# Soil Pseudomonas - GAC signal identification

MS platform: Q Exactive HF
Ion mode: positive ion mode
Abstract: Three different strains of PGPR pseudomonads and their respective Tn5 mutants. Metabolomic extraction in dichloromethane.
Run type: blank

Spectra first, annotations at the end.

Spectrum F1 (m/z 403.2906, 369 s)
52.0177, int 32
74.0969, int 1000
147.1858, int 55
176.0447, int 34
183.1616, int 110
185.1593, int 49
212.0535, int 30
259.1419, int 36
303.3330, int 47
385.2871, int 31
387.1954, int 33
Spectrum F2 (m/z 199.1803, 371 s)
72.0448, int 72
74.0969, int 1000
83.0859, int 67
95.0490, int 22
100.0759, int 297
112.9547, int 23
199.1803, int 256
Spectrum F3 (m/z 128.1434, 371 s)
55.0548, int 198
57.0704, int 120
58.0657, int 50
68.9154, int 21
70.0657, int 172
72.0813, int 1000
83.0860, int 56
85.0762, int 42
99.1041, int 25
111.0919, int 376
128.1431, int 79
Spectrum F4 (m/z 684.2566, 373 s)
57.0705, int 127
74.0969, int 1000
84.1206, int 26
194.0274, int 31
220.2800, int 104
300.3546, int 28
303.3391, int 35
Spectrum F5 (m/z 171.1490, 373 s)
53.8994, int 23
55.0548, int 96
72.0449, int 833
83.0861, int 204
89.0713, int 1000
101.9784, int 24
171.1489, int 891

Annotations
F1 (403.2906): Unassigned.
F2 (199.1803): C11H23N2O+; most likely C11H22N2O as [M+H]+. No structure assigned.
Peaks: 72.0448 C3H6NO+; 74.0969 C4H12N+; 83.0859 C6H11+; 100.0759 C5H10NO+ (C6H13N lost); 199.1803 C11H23N2O+ precursor
Structure candidates for C11H22N2O [M+H]+, most likely first: 3-cyclohexyl-1,1-diethylurea, CCN(CC)C(=O)NC1CCCCC1 (20%); not listed (80%)
F3 (128.1434): C8H18N+; most likely C8H17N as [M+H]+. No structure assigned. Class: Organonitrogen compounds.
Peaks: 55.0548 C4H7+ (C4H11N lost); 57.0704 C4H9+ (C4H9N lost); 58.0657 C3H8N+ (C5H10 lost); 70.0657 C4H8N+ (C4H10 lost); 72.0813 C4H10N+ (C4H8 lost); 83.0860 C6H11+ (C2H7N lost); 128.1431 C8H18N+ precursor
F4 (684.2566): Not annotated.
F5 (171.1490): C9H19N2O+; most likely C9H18N2O as [M+H]+. No structure assigned.
Peaks: 55.0548 C4H7+; 72.0449 C3H6NO+ (C6H13N lost); 83.0861 C6H11+ (C3H8N2O lost); 89.0713 C3H9N2O+ (C6H10 lost); 171.1489 C9H19N2O+ precursor
Structure candidates for C9H18N2O [M+H]+, most likely first: 3-Cyclohexyl-1,1-dimethylurea, CN(C)C(=O)NC1CCCCC1 (28%); not listed (72%)
